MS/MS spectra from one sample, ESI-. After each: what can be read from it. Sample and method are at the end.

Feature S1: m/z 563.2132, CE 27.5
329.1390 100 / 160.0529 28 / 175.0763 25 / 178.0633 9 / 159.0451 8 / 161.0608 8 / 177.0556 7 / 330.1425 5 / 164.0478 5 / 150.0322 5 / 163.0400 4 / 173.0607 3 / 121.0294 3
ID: C28H35O12-; most likely C28H36O12 as [M-H]-. No structure assigned. Likely class: Lignan glycosides. Confidence 0.98.
Structure candidates for C28H36O12 [M-H]-, most likely first: COc1cc(CC2COC(c3ccc(OC4OC(COC(C)=O)C(O)C(O)C4O)c(OC)c3)C2CO)ccc1O, p=19%; other, p=81%

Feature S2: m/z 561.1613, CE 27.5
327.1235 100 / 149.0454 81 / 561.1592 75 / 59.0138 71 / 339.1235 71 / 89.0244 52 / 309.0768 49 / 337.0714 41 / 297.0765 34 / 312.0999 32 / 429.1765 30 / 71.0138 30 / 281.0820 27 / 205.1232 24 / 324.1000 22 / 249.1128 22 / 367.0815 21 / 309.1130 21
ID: C27H29O13-; most likely C27H30O13 as [M-H]-. No structure assigned. Confidence 0.78.

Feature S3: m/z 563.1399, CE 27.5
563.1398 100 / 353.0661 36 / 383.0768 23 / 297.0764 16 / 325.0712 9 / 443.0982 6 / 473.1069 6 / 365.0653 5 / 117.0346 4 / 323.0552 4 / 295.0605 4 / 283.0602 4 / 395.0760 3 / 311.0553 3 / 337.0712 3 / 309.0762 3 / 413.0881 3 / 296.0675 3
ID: [M-H]- of C26H28O14: O=c1cc(-c2ccc(O)cc2)oc2c(C3OC(CO)C(O)C(O)C3O)c(O)c(C3OC(CO)C(O)C3O)c(O)c12, or an isomer much like it. Confidence 1.00.
Structure candidates for C26H28O14 [M-H]-, most likely first: Schaftoside, O=c1cc(-c2ccc(O)cc2)oc2c(C3OCC(O)C(O)C3O)c(O)c(C3OC(CO)C(O)C(O)C3O)c(O)c12, p=14%; Isoschaftoside, O=c1cc(-c2ccc(O)cc2)oc2c(C3OC(CO)C(O)C(O)C3O)c(O)c(C3OCC(O)C(O)C3O)c(O)c12, p=11%; Apigenin 6-C-glucoside 8-C-arabinoside, O=c1cc(-c2ccc(O)cc2)oc2c(C3OC(CO)C(O)C3O)c(O)c(C3OC(CO)C(O)C(O)C3O)c(O)c12, p=5%; O=c1cc(-c2ccc(O)cc2)oc2c(C3OC(CO)C(O)C(O)C3O)c(O)c(C3OC(CO)C(O)C3O)c(O)c12, p=3%; other, p=67%

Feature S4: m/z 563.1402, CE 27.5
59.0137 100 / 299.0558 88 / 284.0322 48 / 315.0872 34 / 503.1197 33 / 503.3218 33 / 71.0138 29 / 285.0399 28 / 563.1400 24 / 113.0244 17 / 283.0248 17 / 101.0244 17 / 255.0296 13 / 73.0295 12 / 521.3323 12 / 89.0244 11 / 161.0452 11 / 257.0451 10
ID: Composition C26H27O14-; not identified further. Confidence 0.99.

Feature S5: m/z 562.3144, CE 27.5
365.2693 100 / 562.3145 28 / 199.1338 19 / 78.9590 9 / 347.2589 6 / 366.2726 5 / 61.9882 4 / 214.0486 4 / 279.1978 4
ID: C27H49NO9P-; most likely C27H50NO9P as [M-H]-. No structure assigned. Likely class: Glycerophospholipids. Confidence 0.97.

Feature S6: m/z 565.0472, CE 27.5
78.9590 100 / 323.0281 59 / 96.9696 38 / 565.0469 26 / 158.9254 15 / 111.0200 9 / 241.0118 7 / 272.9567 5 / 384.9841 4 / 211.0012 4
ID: [M-H]- of Uridine diphosphate glucose (C15H24N2O17P2); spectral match. O=c1ccn(C2OC(COP(=O)(O)OP(=O)(O)OC3OC(CO)C(O)C(O)C3O)C(O)C2O)c(=O)[nH]1 No standard was run, so an isomer is possible. Belongs to Pyrimidine nucleotides.

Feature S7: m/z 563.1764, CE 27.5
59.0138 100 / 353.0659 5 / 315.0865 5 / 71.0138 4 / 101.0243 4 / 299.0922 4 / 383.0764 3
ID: Composition C27H31O13-; not identified further. Confidence 0.97.

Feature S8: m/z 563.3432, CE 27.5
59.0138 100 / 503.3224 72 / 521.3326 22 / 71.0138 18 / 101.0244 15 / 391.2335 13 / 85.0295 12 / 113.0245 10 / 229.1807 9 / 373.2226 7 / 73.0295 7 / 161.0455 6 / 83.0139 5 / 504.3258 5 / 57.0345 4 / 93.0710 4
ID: Composition C28H51O11-; not identified further. Confidence 0.98.

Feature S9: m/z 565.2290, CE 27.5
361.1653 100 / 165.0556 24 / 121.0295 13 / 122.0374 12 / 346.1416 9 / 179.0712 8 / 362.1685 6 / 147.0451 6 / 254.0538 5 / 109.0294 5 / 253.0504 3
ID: C28H37O12-; most likely C28H38O12 as [M-H]-. No structure assigned. Likely class: Lignan glycosides. Confidence 0.99.

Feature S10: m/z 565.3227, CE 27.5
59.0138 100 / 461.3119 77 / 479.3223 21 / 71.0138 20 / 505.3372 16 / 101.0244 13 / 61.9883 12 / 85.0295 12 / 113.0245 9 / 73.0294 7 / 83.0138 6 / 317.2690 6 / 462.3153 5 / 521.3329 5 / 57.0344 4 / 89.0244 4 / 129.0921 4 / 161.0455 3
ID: Composition C27H49O12-; not identified further. Confidence 0.96.

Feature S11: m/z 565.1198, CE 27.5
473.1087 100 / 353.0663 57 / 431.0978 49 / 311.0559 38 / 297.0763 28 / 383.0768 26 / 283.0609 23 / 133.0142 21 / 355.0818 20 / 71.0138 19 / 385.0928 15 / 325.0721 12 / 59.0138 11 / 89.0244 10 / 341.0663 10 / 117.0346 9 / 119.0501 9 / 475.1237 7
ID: C25H25O15-; most likely C25H26O15 as [M-H]-. No structure assigned. Confidence 0.98.

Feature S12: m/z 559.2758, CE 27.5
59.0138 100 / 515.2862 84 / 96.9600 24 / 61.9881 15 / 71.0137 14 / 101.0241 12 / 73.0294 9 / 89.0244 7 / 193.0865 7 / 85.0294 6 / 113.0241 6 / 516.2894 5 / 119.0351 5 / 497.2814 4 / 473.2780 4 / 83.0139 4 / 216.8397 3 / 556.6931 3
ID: Composition C27H43O12-; not identified further. Confidence 1.00.

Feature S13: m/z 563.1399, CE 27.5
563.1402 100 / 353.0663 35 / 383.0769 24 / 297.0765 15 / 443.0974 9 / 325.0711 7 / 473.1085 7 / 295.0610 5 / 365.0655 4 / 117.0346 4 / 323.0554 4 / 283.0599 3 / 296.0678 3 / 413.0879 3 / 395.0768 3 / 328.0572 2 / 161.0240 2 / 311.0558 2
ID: [M-H]- of C26H28O14: O=c1cc(-c2ccc(O)cc2)oc2c(C3OC(CO)C(O)C(O)C3O)c(O)c(C3OC(CO)C(O)C3O)c(O)c12, or an isomer much like it. Confidence 1.00.
Structure candidates for C26H28O14 [M-H]-, most likely first: Schaftoside, O=c1cc(-c2ccc(O)cc2)oc2c(C3OCC(O)C(O)C3O)c(O)c(C3OC(CO)C(O)C(O)C3O)c(O)c12, p=14%; Isoschaftoside, O=c1cc(-c2ccc(O)cc2)oc2c(C3OC(CO)C(O)C(O)C3O)c(O)c(C3OCC(O)C(O)C3O)c(O)c12, p=11%; Apigenin 6-C-glucoside 8-C-arabinoside, O=c1cc(-c2ccc(O)cc2)oc2c(C3OC(CO)C(O)C3O)c(O)c(C3OC(CO)C(O)C(O)C3O)c(O)c12, p=5%; O=c1cc(-c2ccc(O)cc2)oc2c(C3OC(CO)C(O)C(O)C3O)c(O)c(C3OC(CO)C(O)C3O)c(O)c12, p=3%; other, p=67%

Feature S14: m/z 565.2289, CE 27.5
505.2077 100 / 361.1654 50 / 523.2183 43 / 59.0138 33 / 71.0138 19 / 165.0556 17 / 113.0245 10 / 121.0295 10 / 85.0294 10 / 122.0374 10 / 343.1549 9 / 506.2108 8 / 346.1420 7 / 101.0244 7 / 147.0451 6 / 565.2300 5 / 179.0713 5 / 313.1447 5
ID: Composition C28H37O12-; not identified further. Confidence 1.00.

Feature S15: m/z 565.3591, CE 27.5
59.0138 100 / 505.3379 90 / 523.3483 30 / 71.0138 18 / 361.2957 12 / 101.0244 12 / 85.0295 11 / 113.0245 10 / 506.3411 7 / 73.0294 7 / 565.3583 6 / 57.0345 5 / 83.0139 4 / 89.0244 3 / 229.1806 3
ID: Composition C28H53O11-; not identified further. Likely class: Fatty Acyls. Confidence 0.98.

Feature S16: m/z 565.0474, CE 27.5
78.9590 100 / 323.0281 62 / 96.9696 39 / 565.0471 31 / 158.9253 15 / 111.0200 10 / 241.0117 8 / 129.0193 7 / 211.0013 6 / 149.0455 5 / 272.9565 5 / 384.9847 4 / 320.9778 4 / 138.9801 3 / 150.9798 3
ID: Uridine diphosphate glucose, C15H24N2O17P2, [M-H]-, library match (level 2). SMILES O(P(=O)(O)OCC1OC(n2ccc(=O)[nH]c2=O)C(O)C1O)P(=O)(O)OC1OC(CO)C(O)C(O)C1O Isomers are not excluded. (Nucleosides, nucleotides, and analogues / Pyrimidine nucleotides).

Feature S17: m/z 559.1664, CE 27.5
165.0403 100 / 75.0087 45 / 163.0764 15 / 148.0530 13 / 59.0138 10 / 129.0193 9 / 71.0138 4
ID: Ion formula probably C24H31O15-. Confidence 0.51.

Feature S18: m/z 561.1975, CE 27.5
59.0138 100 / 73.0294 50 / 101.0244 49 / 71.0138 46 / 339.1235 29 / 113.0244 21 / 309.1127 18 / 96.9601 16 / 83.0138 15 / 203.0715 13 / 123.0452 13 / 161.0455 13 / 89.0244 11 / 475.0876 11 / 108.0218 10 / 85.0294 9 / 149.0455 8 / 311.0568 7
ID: C28H33O12-; most likely C28H34O12 as [M-H]-. No structure assigned. Confidence 0.95.

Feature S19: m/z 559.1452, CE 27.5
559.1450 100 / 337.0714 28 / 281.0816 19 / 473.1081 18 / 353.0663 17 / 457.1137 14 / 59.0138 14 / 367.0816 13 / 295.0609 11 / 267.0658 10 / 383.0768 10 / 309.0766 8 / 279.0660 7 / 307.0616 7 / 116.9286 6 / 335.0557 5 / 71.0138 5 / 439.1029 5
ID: Composition C27H27O13-; not identified further. Likely class: Flavonoids. Confidence 0.99.

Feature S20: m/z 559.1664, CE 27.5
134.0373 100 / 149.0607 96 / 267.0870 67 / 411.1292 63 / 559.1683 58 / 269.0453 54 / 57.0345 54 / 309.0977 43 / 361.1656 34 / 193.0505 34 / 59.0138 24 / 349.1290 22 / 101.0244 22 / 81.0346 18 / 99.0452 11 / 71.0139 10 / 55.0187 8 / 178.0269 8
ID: Composition C24H31O15-; not identified further. Confidence 0.95.

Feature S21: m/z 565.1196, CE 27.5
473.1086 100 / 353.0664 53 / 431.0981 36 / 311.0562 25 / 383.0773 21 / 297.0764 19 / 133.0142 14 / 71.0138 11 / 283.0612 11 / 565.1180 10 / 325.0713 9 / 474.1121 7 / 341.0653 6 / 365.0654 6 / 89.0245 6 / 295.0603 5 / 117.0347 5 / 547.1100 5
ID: C25H25O15-; most likely C25H26O15 as [M-H]-. No structure assigned. Confidence 0.99.

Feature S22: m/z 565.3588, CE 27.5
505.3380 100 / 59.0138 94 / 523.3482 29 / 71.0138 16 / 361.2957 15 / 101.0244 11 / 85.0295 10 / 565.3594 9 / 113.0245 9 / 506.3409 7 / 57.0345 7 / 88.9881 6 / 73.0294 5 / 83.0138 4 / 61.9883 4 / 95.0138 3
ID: Composition C28H53O11-; not identified further. Likely class: Fatty Acyls. Confidence 0.98.

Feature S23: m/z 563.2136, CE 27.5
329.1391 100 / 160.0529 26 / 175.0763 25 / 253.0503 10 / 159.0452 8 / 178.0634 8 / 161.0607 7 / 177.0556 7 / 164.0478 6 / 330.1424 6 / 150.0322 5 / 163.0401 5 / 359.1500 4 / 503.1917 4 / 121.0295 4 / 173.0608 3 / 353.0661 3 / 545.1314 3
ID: C28H35O12-; most likely C28H36O12 as [M-H]-. No structure assigned. Likely class: Lignan glycosides. Confidence 0.98.
Structure candidates for C28H36O12 [M-H]-, most likely first: COc1cc(CC2COC(c3ccc(OC4OC(COC(C)=O)C(O)C(O)C4O)c(OC)c3)C2CO)ccc1O, p=19%; other, p=81%

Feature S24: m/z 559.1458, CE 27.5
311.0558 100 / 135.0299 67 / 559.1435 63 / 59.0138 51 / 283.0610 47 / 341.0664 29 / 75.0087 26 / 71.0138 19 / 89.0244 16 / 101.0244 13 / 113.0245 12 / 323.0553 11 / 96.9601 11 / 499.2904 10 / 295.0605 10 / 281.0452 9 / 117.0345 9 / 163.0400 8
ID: Composition C27H27O13-; not identified further. Confidence 0.97.

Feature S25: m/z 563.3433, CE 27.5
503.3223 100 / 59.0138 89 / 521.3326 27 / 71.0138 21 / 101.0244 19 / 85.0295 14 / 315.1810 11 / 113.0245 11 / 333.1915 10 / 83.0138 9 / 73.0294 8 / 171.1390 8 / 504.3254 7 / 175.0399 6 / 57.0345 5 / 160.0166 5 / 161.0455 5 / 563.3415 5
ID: Composition C28H51O11-; not identified further. Confidence 0.98.

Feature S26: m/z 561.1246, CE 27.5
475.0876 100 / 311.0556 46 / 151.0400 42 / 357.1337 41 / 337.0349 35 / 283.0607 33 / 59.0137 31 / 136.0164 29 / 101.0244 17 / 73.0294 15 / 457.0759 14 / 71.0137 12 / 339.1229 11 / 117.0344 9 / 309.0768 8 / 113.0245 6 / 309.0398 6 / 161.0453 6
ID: C26H25O14-; most likely C26H26O14 as [M-H]-. No structure assigned. Confidence 0.96.

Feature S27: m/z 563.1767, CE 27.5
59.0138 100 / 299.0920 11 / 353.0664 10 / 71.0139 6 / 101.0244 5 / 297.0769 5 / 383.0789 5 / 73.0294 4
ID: Composition C27H31O13-; not identified further. Confidence 0.97.

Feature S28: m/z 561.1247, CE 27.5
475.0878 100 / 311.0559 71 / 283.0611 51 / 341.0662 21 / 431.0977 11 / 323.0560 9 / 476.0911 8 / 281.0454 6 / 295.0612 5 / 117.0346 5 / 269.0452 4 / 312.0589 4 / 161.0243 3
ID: C26H25O14-; most likely C26H26O14 as [M-H]-. No structure assigned. Confidence 0.99.

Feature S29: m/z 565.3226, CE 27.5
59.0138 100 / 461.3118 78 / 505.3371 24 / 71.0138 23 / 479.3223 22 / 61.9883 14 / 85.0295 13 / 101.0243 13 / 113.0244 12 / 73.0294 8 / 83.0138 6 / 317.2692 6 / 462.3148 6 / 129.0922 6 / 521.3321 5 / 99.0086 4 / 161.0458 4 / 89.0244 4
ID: Composition C27H49O12-; not identified further. Confidence 0.96.

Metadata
Study organism: Erythrina variegata
Acquired on: Q Exactive
Data set: Reference metabolome of Erythrina variegata, several tissues, redundant spectra removed
